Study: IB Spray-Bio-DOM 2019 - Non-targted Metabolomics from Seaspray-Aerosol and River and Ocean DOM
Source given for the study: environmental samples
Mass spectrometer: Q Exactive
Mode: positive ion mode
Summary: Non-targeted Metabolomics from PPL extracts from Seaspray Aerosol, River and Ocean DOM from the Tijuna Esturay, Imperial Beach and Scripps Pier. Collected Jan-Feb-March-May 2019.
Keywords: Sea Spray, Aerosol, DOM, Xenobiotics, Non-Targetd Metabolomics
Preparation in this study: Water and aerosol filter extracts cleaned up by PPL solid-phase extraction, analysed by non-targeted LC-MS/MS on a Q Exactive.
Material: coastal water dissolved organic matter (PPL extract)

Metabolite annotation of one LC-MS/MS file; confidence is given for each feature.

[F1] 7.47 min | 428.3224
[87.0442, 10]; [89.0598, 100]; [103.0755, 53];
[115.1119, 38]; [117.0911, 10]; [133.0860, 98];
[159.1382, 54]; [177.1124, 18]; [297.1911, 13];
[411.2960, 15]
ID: C20H46NO8+; most likely C20H42O8 as [M+NH4]+. No structure assigned. Likely class: Organooxygen compounds.
Peak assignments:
  87.0442 = C4H7O2+
  89.0598 = C4H9O2+
  103.0755 = C5H11O2+
  115.1119 = C7H15O+
  117.0911 = C6H13O2+
  159.1382 = C9H19O2+
  177.1124 = C8H17O4+
  297.1911 = C13H29O7+
  411.2960 = C20H43O8+ loss of NH3
Chance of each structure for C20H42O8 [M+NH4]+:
  CCC(C)COCCOCCOCCOCCOCCOCCOCCOC (7%)
  CCCCCOCCOCCOCCOCCOCCOCCOCCOC (6%)
  something else (87%)

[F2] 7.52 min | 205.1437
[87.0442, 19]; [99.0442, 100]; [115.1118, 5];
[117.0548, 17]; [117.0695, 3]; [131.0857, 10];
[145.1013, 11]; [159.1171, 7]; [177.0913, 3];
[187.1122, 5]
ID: C10H21O4+; most likely C10H20O4 as [M+H]+. No structure assigned.
Peak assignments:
  87.0442 = C4H7O2+
  99.0442 = C5H7O2+
  115.1118 = C7H15O+ loss of C3H6O3
  117.0548 = C5H9O3+ loss of C5H12O

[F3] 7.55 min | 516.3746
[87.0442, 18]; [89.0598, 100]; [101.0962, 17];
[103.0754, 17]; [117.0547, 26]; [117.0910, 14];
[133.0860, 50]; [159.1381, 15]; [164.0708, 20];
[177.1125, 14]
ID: The ion is C24H54NO10+. Likely class: Organooxygen compounds.
Peak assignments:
  87.0442 = C4H7O2+
  89.0598 = C4H9O2+
  101.0962 = C6H13O+
  103.0754 = C5H11O2+
  117.0547 = C5H9O3+
  117.0910 = C6H13O2+
  159.1381 = C9H19O2+
  164.0708 = C9H10NO2+
  177.1125 = C8H17O4+

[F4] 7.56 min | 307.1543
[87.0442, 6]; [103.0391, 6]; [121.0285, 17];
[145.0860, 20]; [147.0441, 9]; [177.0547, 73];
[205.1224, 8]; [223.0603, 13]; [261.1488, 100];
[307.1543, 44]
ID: The ion is C17H23O5+.
Peak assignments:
  87.0442 = C4H7O2+
  103.0391 = C4H7O3+
  121.0285 = C7H5O2+
  145.0860 = C7H13O3+
  147.0441 = C9H7O2+
  177.0547 = C10H9O3+
  205.1224 = C13H17O2+
  223.0603 = C11H11O5+ loss of C6H12
  261.1488 = C16H21O3+ loss of CH2O2
  307.1543 = C17H23O5+ precursor

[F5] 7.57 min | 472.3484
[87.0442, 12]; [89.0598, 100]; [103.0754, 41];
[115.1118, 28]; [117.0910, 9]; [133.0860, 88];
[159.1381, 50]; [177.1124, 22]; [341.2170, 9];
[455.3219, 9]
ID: C22H50NO9+; most likely C22H46O9 as [M+NH4]+. No structure assigned. Likely class: Organooxygen compounds.
Peak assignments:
  87.0442 = C4H7O2+
  89.0598 = C4H9O2+
  103.0754 = C5H11O2+
  115.1118 = C7H15O+
  117.0910 = C6H13O2+
  159.1381 = C9H19O2+
  177.1124 = C8H17O4+
  341.2170 = C15H33O8+
  455.3219 = C22H47O9+ loss of NH3

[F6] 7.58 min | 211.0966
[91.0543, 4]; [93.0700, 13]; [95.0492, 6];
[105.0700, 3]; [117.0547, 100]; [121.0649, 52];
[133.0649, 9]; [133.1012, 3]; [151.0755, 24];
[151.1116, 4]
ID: C11H15O4+; most likely C11H14O4 as [M+H]+. No structure assigned. Likely class: Phenol ethers.
Peak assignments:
  91.0543 = C7H7+
  93.0700 = C7H9+
  95.0492 = C6H7O+
  117.0547 = C5H9O3+ loss of C6H6O
  121.0649 = C8H9O+ loss of C3H6O3
  133.0649 = C9H9O+ loss of C2H6O3
  151.0755 = C9H11O2+ loss of C2H4O2

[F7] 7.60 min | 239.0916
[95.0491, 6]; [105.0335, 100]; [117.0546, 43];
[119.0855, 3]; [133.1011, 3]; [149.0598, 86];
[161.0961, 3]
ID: C12H15O5+; most likely C12H14O5 as [M+H]+. No structure assigned. Likely class: Benzene and substituted derivatives.
Peak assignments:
  95.0491 = C6H7O+
  105.0335 = C7H5O+
  117.0546 = C5H9O3+
  149.0598 = C9H9O2+ loss of C3H6O3

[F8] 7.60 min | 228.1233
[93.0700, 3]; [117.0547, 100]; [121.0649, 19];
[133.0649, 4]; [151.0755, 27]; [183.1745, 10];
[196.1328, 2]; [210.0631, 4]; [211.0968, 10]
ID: The ion is C11H18NO4+. Likely class: Phenol ethers.
Peak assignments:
  117.0547 = C5H9O3+
  121.0649 = C8H9O+
  133.0649 = C9H9O+ loss of C2H9NO3
  151.0755 = C9H11O2+ loss of C2H7NO2
  211.0968 = C11H15O4+ loss of NH3

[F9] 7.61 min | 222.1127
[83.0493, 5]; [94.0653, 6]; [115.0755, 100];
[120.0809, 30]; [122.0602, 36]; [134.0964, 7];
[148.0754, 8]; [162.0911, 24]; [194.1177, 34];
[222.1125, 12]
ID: The ion is C12H16NO3+.
Peak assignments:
  83.0493 = C5H7O+
  94.0653 = C6H8N+
  115.0755 = C6H11O2+
  120.0809 = C8H10N+
  122.0602 = C7H8NO+
  134.0964 = C9H12N+ loss of C3H4O3
  148.0754 = C9H10NO+ loss of C3H6O2
  162.0911 = C10H12NO+ loss of C2H4O2
  194.1177 = C11H16NO2+ loss of CO
  222.1125 = C12H16NO3+ precursor

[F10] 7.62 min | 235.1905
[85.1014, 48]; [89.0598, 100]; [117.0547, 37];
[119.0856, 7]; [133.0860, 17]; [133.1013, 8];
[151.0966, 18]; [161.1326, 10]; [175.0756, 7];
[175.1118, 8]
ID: C12H27O4+; most likely C12H26O4 as [M+H]+. No structure assigned. Likely class: Organooxygen compounds.
Peak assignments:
  85.1014 = C6H13+
  89.0598 = C4H9O2+
  117.0547 = C5H9O3+
  119.0856 = C9H11+
  151.0966 = C6H15O4+ loss of C6H12
Chance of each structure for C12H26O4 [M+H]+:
  2-[2-(2-hexoxyethoxy)ethoxy]ethanol, CCCCCCOCCOCCOCCO (24%)
  something else (76%)

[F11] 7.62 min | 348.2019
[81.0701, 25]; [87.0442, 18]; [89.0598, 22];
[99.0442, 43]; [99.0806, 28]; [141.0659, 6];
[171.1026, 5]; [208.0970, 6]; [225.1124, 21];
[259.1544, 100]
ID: C16H30NO7+; most likely C16H26O7 as [M+NH4]+. No structure assigned.
Peak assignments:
  81.0701 = C6H9+
  87.0442 = C4H7O2+
  89.0598 = C4H9O2+
  99.0442 = C5H7O2+
  99.0806 = C6H11O+
  171.1026 = C9H15O3+
  259.1544 = C13H23O5+ loss of C3H7NO2

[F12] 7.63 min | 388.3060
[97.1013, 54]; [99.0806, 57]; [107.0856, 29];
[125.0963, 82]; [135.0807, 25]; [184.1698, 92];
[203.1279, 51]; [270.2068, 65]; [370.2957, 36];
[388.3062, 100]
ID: Best ion formula, uncertain: C21H42NO5+.
Peak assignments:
  97.1013 = C7H13+
  99.0806 = C6H11O+
  107.0856 = C8H11+
  125.0963 = C8H13O+
  135.0807 = C9H11O+
  184.1698 = C11H22NO+
  203.1279 = C10H19O4+
  270.2068 = C15H28NO3+
  370.2957 = C21H40NO4+ loss of H2O
  388.3062 = C21H42NO5+ precursor

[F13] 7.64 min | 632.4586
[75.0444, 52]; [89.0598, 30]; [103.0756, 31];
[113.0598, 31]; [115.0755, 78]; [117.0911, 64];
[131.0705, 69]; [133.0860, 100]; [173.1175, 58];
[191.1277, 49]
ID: C30H66NO12+; most likely C30H62O12 as [M+NH4]+. No structure assigned.
Peak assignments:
  75.0444 = C3H7O2+
  89.0598 = C4H9O2+
  103.0756 = C5H11O2+
  113.0598 = C6H9O2+
  115.0755 = C6H11O2+
  117.0911 = C6H13O2+
  131.0705 = C6H11O3+
  173.1175 = C9H17O3+
  191.1277 = C9H19O4+

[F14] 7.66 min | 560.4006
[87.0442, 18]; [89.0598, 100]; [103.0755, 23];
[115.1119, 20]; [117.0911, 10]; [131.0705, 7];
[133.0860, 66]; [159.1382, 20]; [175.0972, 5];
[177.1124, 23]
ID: C26H58NO11+; most likely C26H54O11 as [M+NH4]+. No structure assigned. Likely class: Organooxygen compounds.
Peak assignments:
  87.0442 = C4H7O2+
  89.0598 = C4H9O2+
  103.0755 = C5H11O2+
  115.1119 = C7H15O+
  117.0911 = C6H13O2+
  131.0705 = C6H11O3+
  159.1382 = C9H19O2+
  175.0972 = C8H15O4+
  177.1124 = C8H17O4+

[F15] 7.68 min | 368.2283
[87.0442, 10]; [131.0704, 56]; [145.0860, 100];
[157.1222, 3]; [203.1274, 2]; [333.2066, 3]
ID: C16H34NO8+; most likely C16H30O8 as [M+NH4]+. No structure assigned.
Peak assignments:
  87.0442 = C4H7O2+
  131.0704 = C6H11O3+
  145.0860 = C7H13O3+

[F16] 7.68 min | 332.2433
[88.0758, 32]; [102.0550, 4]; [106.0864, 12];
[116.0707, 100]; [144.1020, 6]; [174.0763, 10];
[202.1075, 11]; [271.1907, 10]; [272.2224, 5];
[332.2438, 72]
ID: C17H34NO5+; most likely C17H33NO5 as [M+H]+. No structure assigned.
Peak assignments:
  88.0758 = C4H10NO+
  102.0550 = C4H8NO2+
  106.0864 = C4H12NO2+
  116.0707 = C5H10NO2+
  144.1020 = C7H14NO2+
  174.0763 = C7H12NO4+
  202.1075 = C9H16NO4+
  271.1907 = C15H27O4+ loss of C2H7NO
  272.2224 = C15H30NO3+ loss of C2H4O2
  332.2438 = C17H34NO5+ precursor

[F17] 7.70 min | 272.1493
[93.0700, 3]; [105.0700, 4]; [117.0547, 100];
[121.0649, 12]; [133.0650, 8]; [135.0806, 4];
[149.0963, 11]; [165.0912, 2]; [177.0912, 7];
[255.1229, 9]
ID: C13H22NO5+; most likely C13H18O5 as [M+NH4]+. No structure assigned.
Peak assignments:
  117.0547 = C5H9O3+
  121.0649 = C8H9O+
  133.0650 = C9H9O+
  135.0806 = C9H11O+
  149.0963 = C10H13O+
  177.0912 = C11H13O2+ loss of C2H9NO3
  255.1229 = C13H19O5+ loss of NH3

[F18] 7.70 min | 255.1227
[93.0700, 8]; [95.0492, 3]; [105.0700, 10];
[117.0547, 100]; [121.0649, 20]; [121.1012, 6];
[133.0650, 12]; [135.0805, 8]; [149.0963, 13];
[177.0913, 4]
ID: The ion is C13H19O5+.
Peak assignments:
  93.0700 = C7H9+
  105.0700 = C8H9+
  117.0547 = C5H9O3+
  121.0649 = C8H9O+
  121.1012 = C9H13+
  133.0650 = C9H9O+
  135.0805 = C9H11O+
  149.0963 = C10H13O+

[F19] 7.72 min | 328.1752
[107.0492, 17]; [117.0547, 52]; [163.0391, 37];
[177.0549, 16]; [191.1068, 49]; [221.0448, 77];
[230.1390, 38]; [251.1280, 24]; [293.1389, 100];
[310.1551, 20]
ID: The ion is C16H26NO6+.
Peak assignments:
  107.0492 = C7H7O+
  117.0547 = C5H9O3+
  163.0391 = C9H7O3+
  177.0549 = C10H9O3+
  191.1068 = C12H15O2+
  230.1390 = C11H20NO4+ loss of C5H6O2
  251.1280 = C14H19O4+ loss of C2H7NO2
  293.1389 = C16H21O5+ loss of H2O + NH3

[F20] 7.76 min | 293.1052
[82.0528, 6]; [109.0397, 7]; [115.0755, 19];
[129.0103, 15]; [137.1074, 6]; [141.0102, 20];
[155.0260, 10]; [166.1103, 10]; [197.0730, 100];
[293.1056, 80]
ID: [M+H]+ of C15H17ClN2O2: Climbazole, CC(C)(C)C(=O)C(Oc1ccc(Cl)cc1)n1ccnc1, or an isomer much like it.
Peak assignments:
  109.0397 = C5H5N2O+
  115.0755 = C6H11O2+
  129.0103 = C6H6ClO+
  137.1074 = C8H13N2+
  141.0102 = C7H6ClO+
  155.0260 = C8H8ClO+
  197.0730 = C11H14ClO+ loss of C4H4N2O
  293.1056 = C15H18ClN2O2+ precursor
Chance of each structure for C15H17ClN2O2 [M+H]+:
  Climbazole, CC(C)(C)C(=O)C(Oc1ccc(Cl)cc1)n1ccnc1 (50%)
  something else (50%)

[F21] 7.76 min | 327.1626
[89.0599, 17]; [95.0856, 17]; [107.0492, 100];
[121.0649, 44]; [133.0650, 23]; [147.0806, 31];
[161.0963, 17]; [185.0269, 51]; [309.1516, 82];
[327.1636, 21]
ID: Best ion formula, uncertain: C17H27O4S+.
Peak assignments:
  95.0856 = C7H11+
  107.0492 = C7H7O+
  121.0649 = C8H9O+
  133.0650 = C9H9O+
  147.0806 = C10H11O+
  161.0963 = C11H13O+
  185.0269 = C8H9O3S+
  309.1516 = C17H25O3S+ loss of H2O
  327.1636 = C17H27O4S+ precursor

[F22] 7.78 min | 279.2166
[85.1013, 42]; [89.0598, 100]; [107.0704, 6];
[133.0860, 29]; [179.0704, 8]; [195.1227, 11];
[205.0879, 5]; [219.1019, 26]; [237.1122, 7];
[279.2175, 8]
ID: The ion is C14H31O5+. Likely class: Organooxygen compounds.
Peak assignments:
  85.1013 = C6H13+
  89.0598 = C4H9O2+
  107.0704 = C4H11O3+
  195.1227 = C8H19O5+ loss of C6H12
  279.2175 = C14H31O5+ precursor

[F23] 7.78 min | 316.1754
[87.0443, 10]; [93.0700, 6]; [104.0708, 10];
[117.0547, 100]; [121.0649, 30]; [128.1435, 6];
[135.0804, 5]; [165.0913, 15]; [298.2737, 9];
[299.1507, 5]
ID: The ion is C15H26NO6+.
Peak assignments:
  87.0443 = C4H7O2+
  93.0700 = C7H9+
  117.0547 = C5H9O3+
  121.0649 = C8H9O+
  135.0804 = C9H11O+
  165.0913 = C10H13O2+

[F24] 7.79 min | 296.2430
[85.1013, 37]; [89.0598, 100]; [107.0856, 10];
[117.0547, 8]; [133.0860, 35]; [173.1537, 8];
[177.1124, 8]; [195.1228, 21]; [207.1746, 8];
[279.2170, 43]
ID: C14H34NO5+; most likely C14H30O5 as [M+NH4]+. No structure assigned. Likely class: Organooxygen compounds.
Peak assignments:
  85.1013 = C6H13+
  89.0598 = C4H9O2+
  107.0856 = C8H11+
  117.0547 = C5H9O3+
  195.1228 = C8H19O5+
  207.1746 = C14H23O+ loss of H11NO4
  279.2170 = C14H31O5+ loss of NH3
Chance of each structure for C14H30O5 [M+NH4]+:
  2-[2-[2-[2-(4-methylpentoxy)ethoxy]ethoxy]ethoxy]ethanol, CC(C)CCCOCCOCCOCCOCCO (12%)
  2-[2-[2-[2-(3-methylpentoxy)ethoxy]ethoxy]ethoxy]ethanol, CCC(C)CCOCCOCCOCCOCCO (5%)
  2-[2-[2-(2-hexoxyethoxy)ethoxy]ethoxy]ethanol, CCCCCCOCCOCCOCCOCCO (in silico) (4%)
  something else (79%)

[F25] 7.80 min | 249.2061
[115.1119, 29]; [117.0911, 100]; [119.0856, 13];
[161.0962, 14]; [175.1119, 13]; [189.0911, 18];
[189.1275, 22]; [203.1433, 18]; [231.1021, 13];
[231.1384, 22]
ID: C13H29O4+; most likely C13H28O4 as [M+H]+. No structure assigned. Likely class: Organooxygen compounds.
Peak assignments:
  115.1119 = C7H15O+
  117.0911 = C6H13O2+
  119.0856 = C9H11+

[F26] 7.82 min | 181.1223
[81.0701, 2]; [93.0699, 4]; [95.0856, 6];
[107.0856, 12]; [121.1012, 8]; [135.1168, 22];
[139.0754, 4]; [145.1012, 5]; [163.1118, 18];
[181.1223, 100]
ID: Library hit: Dihydroactinidiolide; C11H16O2; [M+H]+; CC1(C)CCCC2(C)OC(=O)C=C12. (Organoheterocyclic compounds / Benzofurans).
Peak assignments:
  81.0701 = C6H9+
  93.0699 = C7H9+ loss of C4H8O2
  95.0856 = C7H11+ loss of C4H6O2
  107.0856 = C8H11+ loss of C3H6O2
  121.1012 = C9H13+ loss of C2H4O2
  135.1168 = C10H15+ loss of CH2O2
  139.0754 = C8H11O2+ loss of C3H6
  145.1012 = C11H13+ loss of 2 H2O
  163.1118 = C11H15O+ loss of H2O
  181.1223 = C11H17O2+ precursor

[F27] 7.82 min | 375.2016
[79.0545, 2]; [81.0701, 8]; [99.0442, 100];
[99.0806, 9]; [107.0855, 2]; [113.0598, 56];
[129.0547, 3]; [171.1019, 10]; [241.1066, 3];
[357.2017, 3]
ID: C18H31O8+; most likely C18H30O8 as [M+H]+. No structure assigned.
Peak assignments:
  81.0701 = C6H9+
  99.0442 = C5H7O2+
  99.0806 = C6H11O+
  113.0598 = C6H9O2+
  171.1019 = C9H15O3+

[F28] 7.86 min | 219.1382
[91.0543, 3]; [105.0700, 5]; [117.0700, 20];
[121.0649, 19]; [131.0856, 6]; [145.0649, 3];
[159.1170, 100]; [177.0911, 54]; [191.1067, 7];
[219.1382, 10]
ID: The ion is C14H19O2+.
Peak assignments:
  105.0700 = C8H9+
  117.0700 = C9H9+
  121.0649 = C8H9O+ loss of C6H10O
  131.0856 = C10H11+ loss of C4H8O2
  159.1170 = C12H15+ loss of C2H4O2
  177.0911 = C11H13O2+ loss of C3H6
  191.1067 = C12H15O2+ loss of C2H4
  219.1382 = C14H19O2+ precursor

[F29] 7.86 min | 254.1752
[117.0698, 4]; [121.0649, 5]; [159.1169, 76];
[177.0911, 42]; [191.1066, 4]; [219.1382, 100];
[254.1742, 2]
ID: C14H24NO3+; most likely C14H20O3 as [M+NH4]+. No structure assigned. Likely class: Prenol lipids.
Peak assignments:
  117.0698 = C9H9+
  121.0649 = C8H9O+
  159.1169 = C12H15+ loss of C2H9NO3
  177.0911 = C11H13O2+ loss of C3H11NO
  191.1066 = C12H15O2+ loss of C2H9NO
  219.1382 = C14H19O2+ loss of H2O + NH3
  254.1742 = C14H24NO3+ precursor

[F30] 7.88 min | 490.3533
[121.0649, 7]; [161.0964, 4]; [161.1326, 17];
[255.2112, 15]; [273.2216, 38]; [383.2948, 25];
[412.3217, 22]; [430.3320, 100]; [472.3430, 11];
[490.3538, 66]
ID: The ion is C29H48NO5+. Likely class: Steroids and steroid derivatives.
Peak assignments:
  121.0649 = C8H9O+
  161.0964 = C11H13O+
  161.1326 = C12H17+
  255.2112 = C19H27+
  273.2216 = C19H29O+
  383.2948 = C26H39O2+
  412.3217 = C27H42NO2+ loss of C2H6O3
  430.3320 = C27H44NO3+ loss of C2H4O2
  472.3430 = C29H46NO4+ loss of H2O
  490.3538 = C29H48NO5+ precursor

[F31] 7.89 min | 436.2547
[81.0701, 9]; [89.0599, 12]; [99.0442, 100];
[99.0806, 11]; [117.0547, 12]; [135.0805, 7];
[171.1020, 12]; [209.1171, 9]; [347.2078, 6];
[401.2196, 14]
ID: C20H38NO9+; most likely C20H34O9 as [M+NH4]+. No structure assigned.
Peak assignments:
  81.0701 = C6H9+
  89.0599 = C4H9O2+
  99.0442 = C5H7O2+
  99.0806 = C6H11O+
  117.0547 = C5H9O3+
  135.0805 = C9H11O+
  171.1020 = C9H15O3+
  209.1171 = C12H17O3+
  347.2078 = C17H31O7+ loss of C3H7NO2

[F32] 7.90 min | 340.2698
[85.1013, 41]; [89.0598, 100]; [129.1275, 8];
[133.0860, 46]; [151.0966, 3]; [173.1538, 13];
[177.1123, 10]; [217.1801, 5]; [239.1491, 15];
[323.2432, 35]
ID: C16H38NO6+; most likely C16H34O6 as [M+NH4]+. No structure assigned. Likely class: Organooxygen compounds.
Peak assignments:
  85.1013 = C6H13+
  89.0598 = C4H9O2+
  129.1275 = C8H17O+
  173.1538 = C10H21O2+
  177.1123 = C8H17O4+
  239.1491 = C10H23O6+
  323.2432 = C16H35O6+ loss of NH3
Chance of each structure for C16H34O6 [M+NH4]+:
  2-[2-[2-[2-(2-hexoxyethoxy)ethoxy]ethoxy]ethoxy]ethanol, CCCCCCOCCOCCOCCOCCOCCO (30%)
  CC(C)CCCOCCOCCOCCOCCOCCO (12%)
  CCC(C)CCOCCOCCOCCOCCOCCO (11%)
  something else (47%)

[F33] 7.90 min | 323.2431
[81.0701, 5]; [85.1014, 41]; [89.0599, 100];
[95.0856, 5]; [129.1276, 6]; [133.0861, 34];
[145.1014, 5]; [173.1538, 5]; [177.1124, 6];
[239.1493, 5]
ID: C16H35O6+; most likely C16H34O6 as [M+H]+. No structure assigned. Likely class: Organooxygen compounds.
Peak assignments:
  81.0701 = C6H9+
  85.1014 = C6H13+
  89.0599 = C4H9O2+
  95.0856 = C7H11+
  129.1276 = C8H17O+
  145.1014 = C11H13+
  173.1538 = C10H21O2+
  177.1124 = C8H17O4+
  239.1493 = C10H23O6+ loss of C6H12

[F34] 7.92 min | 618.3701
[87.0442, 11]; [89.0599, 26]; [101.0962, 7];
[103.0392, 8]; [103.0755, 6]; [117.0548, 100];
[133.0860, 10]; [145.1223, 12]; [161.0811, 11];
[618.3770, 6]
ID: C27H56NO14+; most likely C27H52O14 as [M+NH4]+. No structure assigned. Likely class: Carboxylic acids and derivatives.
Peak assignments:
  87.0442 = C4H7O2+
  89.0599 = C4H9O2+
  101.0962 = C6H13O+
  103.0392 = C4H7O3+
  103.0755 = C5H11O2+
  117.0548 = C5H9O3+
  145.1223 = C8H17O2+
  161.0811 = C7H13O4+
  618.3770 = C27H56NO14+ precursor
Chance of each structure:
  COC(=O)COCCOCCOCCOCCOCCOCCOCCOCCOCCOCC(=O)OC(C)(C)C as [M+NH4]+ (8%)
  CCOC(=O)CCOCCOCCOCCOCCOCCOCCOCCOCCOCCOCCC(=O)OC as [M+NH4]+ (8%)
  NCCOCCOCCOCCOCCOCCOCCOCCOCCOCCOCCOCCOCCC(=O)O as [M+H]+ (4%)
  something else (80%)

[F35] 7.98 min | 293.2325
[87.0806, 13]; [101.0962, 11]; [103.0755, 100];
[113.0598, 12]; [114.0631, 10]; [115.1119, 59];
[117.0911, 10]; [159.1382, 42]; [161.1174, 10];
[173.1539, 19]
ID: C15H33O5+; most likely C15H32O5 as [M+H]+. No structure assigned. Likely class: Organooxygen compounds.
Peak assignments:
  87.0806 = C5H11O+
  101.0962 = C6H13O+
  103.0755 = C5H11O2+
  113.0598 = C6H9O2+
  115.1119 = C7H15O+
  117.0911 = C6H13O2+
  159.1382 = C9H19O2+
  161.1174 = C8H17O3+
  173.1539 = C10H21O2+

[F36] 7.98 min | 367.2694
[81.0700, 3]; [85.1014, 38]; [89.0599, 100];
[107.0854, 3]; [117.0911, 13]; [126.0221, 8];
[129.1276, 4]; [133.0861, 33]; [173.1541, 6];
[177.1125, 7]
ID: C18H39O7+; most likely C18H38O7 as [M+H]+. No structure assigned. Likely class: Organooxygen compounds.
Peak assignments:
  85.1014 = C6H13+
  89.0599 = C4H9O2+
  117.0911 = C6H13O2+
  129.1276 = C8H17O+
  173.1541 = C10H21O2+
  177.1125 = C8H17O4+
Chance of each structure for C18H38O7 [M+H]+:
  CCC(C)CCOCCOCCOCCOCCOCCOCCO (9%)
  CCCCCCOCCOCCOCCOCCOCCOCCO (8%)
  something else (83%)

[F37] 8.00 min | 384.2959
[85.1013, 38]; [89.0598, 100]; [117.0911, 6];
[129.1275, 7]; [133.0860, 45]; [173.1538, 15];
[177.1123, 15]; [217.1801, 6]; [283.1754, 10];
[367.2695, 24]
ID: C18H42NO7+; most likely C18H38O7 as [M+NH4]+. No structure assigned. Likely class: Organooxygen compounds.
Peak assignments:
  85.1013 = C6H13+
  89.0598 = C4H9O2+
  117.0911 = C6H13O2+
  129.1275 = C8H17O+
  173.1538 = C10H21O2+
  177.1123 = C8H17O4+
  283.1754 = C12H27O7+
  367.2695 = C18H39O7+ loss of NH3
Chance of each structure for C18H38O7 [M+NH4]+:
  CCCCCCOCCOCCOCCOCCOCCOCCO (16%)
  CCC(C)CCOCCOCCOCCOCCOCCOCCO (10%)
  CC(C)CCCOCCOCCOCCOCCOCCOCCO (in silico) (4%)
  something else (70%)

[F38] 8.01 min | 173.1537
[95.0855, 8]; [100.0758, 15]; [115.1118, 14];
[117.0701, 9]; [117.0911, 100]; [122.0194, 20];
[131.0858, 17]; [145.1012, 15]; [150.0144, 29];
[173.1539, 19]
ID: C10H21O2+; most likely C10H20O2 as [M+H]+. No structure assigned.
Peak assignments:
  95.0855 = C7H11+ loss of C3H10O2
  115.1118 = C7H15O+ loss of C3H6O
  117.0911 = C6H13O2+ loss of C4H8
  173.1539 = C10H21O2+ precursor
